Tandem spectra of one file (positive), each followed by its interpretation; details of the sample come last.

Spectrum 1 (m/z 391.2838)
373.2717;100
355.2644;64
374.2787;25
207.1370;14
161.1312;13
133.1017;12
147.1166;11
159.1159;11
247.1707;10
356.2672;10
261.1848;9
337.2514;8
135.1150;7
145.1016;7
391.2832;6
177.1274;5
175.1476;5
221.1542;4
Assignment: Composition C24H39O4+; not identified further. Class: Steroids and steroid derivatives. Confidence 1.00. Retention time: 4.8 min.

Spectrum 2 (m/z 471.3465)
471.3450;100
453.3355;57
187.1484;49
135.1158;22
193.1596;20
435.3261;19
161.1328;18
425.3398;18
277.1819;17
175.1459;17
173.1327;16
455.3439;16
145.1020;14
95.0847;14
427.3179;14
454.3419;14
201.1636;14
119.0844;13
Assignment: Composition C30H47O4+; not identified further. Confidence 1.00. Retention time: 5.8 min.

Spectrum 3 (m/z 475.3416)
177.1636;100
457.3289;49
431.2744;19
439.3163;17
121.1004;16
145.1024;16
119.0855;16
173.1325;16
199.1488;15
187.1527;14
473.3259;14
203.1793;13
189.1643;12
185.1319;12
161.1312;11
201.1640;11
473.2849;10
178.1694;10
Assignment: Composition C29H47O5+; not identified further. Confidence 1.00. Retention time: 5.2 min.

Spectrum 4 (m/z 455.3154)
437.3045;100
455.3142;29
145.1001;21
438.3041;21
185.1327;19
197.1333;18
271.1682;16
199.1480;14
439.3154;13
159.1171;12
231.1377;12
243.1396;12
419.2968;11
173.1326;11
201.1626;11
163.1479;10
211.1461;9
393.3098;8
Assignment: Composition C29H43O4+; not identified further. Confidence 0.96. Retention time: 4.9 min.

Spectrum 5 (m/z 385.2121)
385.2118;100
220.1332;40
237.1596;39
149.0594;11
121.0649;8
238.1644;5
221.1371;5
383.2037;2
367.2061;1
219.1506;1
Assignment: Composition C22H29N2O4+; not identified further. Confidence 0.99. Retention time: 3.5 min.

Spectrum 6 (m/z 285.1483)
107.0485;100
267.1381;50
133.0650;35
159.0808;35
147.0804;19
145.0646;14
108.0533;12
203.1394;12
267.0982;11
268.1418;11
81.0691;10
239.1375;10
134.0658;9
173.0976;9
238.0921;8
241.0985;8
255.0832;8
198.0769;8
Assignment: Composition C18H21O3+; not identified further. Confidence 1.00. Retention time: 3.7 min.
Chance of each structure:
0.30 Enterodiol, OCC(Cc1cccc(O)c1)C(CO)Cc1cccc(O)c1 as [M+H-H2O]+
0.07 Oc1cccc(CC2COCC2Cc2cccc(O)c2)c1 as [M+H]+
0.63 other

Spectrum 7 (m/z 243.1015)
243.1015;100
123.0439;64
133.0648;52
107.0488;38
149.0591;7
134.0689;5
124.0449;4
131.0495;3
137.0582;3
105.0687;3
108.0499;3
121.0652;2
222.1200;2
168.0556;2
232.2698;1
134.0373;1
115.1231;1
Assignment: Equol, C15H14O3, [M+H]+, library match (level 2). SMILES Oc1ccc(C2COc3cc(O)ccc3C2)cc1. Retention time: 4.3 min.

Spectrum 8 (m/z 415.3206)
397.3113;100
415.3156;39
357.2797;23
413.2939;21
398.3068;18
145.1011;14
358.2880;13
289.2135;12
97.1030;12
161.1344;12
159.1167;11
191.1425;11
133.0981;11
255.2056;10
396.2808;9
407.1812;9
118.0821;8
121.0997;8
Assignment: Composition C27H43O3+; not identified further. Confidence 1.00. Retention time: 5.8 min.

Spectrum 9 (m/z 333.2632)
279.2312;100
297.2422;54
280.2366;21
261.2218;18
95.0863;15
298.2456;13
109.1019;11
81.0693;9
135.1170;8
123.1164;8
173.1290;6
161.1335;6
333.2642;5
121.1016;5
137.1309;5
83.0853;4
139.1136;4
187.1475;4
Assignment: Ion C18H37O5+, likely [M+H]+ of C18H36O5; structure open. Confidence 0.98. Retention time: 4.7 min.

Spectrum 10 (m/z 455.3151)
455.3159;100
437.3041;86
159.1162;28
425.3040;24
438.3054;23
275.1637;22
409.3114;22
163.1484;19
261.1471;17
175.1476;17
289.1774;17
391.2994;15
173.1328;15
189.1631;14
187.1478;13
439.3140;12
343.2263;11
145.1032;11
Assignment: Composition C29H43O4+; not identified further. Confidence 1.00. Retention time: 5.5 min.

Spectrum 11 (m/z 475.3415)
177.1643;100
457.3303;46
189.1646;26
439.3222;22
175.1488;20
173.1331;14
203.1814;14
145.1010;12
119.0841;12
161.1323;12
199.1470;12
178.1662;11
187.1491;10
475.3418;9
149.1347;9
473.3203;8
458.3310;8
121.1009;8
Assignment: Ion C29H47O5+, likely [M+H]+ of C29H46O5; structure open. Confidence 0.93. Retention time: 5.2 min.

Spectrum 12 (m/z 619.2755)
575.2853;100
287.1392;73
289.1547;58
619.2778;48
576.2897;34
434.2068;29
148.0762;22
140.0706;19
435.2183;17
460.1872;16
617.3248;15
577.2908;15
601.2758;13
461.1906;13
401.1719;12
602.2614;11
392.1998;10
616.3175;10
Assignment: Ion C33H39N4O8+, likely [M+H]+ of C33H38N4O8; structure open. Class: Tetrapyrroles and derivatives. Confidence 0.93. Retention time: 4.4 min.
Chance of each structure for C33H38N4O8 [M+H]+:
0.16 C=CC1=C(C)C(Cc2[nH]c(C3c4[nH]c(CC5NC(=O)C(C)=C5CCO)c(C)c4C(=O)C3C(=O)O)c(CCC(=O)O)c2C)NC1=O (in silico)
0.84 other

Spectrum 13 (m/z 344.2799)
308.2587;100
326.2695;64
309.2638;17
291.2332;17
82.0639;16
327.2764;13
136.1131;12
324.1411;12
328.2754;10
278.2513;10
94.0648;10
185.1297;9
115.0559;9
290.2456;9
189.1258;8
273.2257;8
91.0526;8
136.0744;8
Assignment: Composition C19H38NO4+; not identified further. Confidence 0.99. Retention time: 4.0 min.

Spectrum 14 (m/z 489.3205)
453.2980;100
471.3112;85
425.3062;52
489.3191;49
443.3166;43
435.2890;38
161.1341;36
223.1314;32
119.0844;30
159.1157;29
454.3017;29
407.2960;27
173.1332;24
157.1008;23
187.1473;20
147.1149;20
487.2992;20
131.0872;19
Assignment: Composition C29H45O6+; not identified further. Confidence 1.00. Retention time: 4.5 min.
Chance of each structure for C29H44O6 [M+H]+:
0.12 CC1(C)CCC2(C(=O)O)CCC3=C(CCC4C3(C)CCC3C4(C)CC(O)C(O)C3(C)C(=O)O)C2C1
0.88 other

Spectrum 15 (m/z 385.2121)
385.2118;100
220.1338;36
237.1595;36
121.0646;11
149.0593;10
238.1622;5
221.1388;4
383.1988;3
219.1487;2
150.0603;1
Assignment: Composition C22H29N2O4+; not identified further. Confidence 0.99. Retention time: 3.5 min.

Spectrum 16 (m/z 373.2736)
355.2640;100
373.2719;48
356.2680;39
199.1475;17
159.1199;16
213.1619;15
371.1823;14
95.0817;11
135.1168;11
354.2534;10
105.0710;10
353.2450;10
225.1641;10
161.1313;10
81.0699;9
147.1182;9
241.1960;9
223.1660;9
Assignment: Composition C24H37O3+; not identified further. Confidence 1.00. Retention time: 4.4 min.

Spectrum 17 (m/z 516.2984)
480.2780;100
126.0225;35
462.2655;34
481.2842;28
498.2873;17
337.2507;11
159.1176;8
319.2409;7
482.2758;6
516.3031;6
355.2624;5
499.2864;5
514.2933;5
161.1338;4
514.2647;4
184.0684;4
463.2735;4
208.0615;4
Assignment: Formula C26H45NO7S, ion [M+H]+. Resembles taurohyocholic acid (S(=O)(=O)(O)CCNC(=O)CCC(C)C1CCC2C3C(O)C(O)C4CC(O)CCC4(C)C3CCC12C) but not peak for peak; possibly an isomer. Compound class: Lipids and lipid-like molecules > Steroids and steroid derivatives. Retention time: 3.9 min.

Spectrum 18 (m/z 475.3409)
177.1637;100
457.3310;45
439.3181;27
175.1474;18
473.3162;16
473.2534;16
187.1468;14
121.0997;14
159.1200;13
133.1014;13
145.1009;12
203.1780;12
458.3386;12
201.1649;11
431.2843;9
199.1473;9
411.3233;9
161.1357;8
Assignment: Ion C29H47O5+, likely [M+H]+ of C29H46O5; structure open. Confidence 0.90. Retention time: 5.2 min.

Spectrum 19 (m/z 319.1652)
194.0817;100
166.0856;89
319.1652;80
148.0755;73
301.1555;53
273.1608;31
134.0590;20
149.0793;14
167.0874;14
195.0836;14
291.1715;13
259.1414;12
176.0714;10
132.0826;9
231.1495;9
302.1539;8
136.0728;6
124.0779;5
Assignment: Ion C17H23N2O4+, likely [M+H]+ of C17H22N2O4; structure open. Confidence 0.95. Retention time: 3.5 min.

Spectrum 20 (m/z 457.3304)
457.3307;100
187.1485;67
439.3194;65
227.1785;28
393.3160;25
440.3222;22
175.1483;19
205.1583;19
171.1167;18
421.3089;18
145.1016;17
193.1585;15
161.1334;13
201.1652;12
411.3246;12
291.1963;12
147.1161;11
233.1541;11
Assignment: Composition C29H45O4+; not identified further. Confidence 1.00. May be an in-source fragment of scan 18. Retention time: 5.1 min.

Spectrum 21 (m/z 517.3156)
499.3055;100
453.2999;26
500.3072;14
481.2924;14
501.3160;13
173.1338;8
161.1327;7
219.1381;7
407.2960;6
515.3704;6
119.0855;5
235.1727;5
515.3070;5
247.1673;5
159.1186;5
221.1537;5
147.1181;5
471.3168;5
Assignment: Ion C30H45O7+, likely [M+H]+ of C30H44O7; structure open. Confidence 0.96. Retention time: 5.3 min.

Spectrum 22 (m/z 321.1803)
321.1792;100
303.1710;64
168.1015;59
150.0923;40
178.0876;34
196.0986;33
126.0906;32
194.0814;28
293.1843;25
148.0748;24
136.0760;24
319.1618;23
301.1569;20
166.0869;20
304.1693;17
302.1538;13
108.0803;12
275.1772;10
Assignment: Ion C17H25N2O4+, likely [M+H]+ of C17H24N2O4; structure open. Confidence 0.95. Retention time: 3.7 min.

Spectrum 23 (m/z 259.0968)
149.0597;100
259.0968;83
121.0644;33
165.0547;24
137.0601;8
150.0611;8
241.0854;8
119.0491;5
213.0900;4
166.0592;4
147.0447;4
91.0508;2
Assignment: Best structure, with high confidence: O-Desmethylangolensin, CC(C(=O)c1ccc(O)cc1O)c1ccc(O)cc1 (C15H14O4, [M+H]+). Confidence 0.96. Retention time: 4.7 min.
Chance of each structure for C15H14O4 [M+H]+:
0.96 O-Desmethylangolensin, CC(C(=O)c1ccc(O)cc1O)c1ccc(O)cc1
0.04 other

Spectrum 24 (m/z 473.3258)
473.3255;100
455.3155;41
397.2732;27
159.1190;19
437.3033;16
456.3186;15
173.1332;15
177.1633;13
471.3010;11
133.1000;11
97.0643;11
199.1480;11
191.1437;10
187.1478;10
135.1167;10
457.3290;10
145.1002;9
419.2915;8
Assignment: Composition C29H45O5+; not identified further. Confidence 1.00. Retention time: 5.3 min.

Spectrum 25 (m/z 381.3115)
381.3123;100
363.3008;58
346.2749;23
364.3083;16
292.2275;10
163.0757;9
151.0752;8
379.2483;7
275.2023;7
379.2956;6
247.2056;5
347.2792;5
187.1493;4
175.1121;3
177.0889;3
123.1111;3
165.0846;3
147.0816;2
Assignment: Tentative composition C22H41N2O3+. Confidence 0.82. Retention time: 5.4 min.

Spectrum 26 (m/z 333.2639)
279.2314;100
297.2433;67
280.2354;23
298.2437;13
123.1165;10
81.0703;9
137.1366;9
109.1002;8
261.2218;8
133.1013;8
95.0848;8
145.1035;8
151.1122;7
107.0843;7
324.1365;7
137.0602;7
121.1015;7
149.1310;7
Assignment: Ion C18H37O5+, likely [M+H]+ of C18H36O5; structure open. Class: Fatty Acyls. Confidence 0.96. Retention time: 4.8 min.

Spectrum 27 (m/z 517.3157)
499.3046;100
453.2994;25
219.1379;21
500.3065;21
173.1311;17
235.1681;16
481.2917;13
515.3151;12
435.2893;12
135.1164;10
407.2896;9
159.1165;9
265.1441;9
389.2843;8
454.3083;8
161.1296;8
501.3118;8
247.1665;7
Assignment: Ion C30H45O7+, likely [M+H]+ of C30H44O7; structure open. Confidence 0.95. Retention time: 5.3 min.

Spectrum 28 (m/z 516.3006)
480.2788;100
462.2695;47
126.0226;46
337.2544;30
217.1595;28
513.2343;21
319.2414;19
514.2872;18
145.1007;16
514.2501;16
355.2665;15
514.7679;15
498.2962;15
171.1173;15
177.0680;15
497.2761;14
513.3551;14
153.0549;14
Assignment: Composition C26H46NO7S+; not identified further. Class: Steroids and steroid derivatives. Confidence 0.91. Retention time: 3.9 min.
Chance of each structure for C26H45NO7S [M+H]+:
0.11 taurohyocholic acid, CC(CCC(=O)NCCS(=O)(=O)O)C1CCC2C3C(O)C(O)C4CC(O)CCC4(C)C3CCC12C
0.04 CC(CCC(=O)NCCS(=O)(=O)O)C1CCC2C3(O)CCC4CC(O)CCC4(C)C3CC(O)C12C
0.85 other

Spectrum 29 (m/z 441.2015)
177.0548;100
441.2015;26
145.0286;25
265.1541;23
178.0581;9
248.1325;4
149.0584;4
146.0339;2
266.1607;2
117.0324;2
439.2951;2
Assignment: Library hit: Diferuloyl putrescine; C24H28N2O6; [M+H]+; C(CCNC(=O)C=Cc1ccc(O)c(OC)c1)CNC(=O)C=Cc1ccc(O)c(OC)c1. Retention time: 3.8 min.

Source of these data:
Organism or sample type: Mus musculus
Mass spectrometer: maXis
Preparation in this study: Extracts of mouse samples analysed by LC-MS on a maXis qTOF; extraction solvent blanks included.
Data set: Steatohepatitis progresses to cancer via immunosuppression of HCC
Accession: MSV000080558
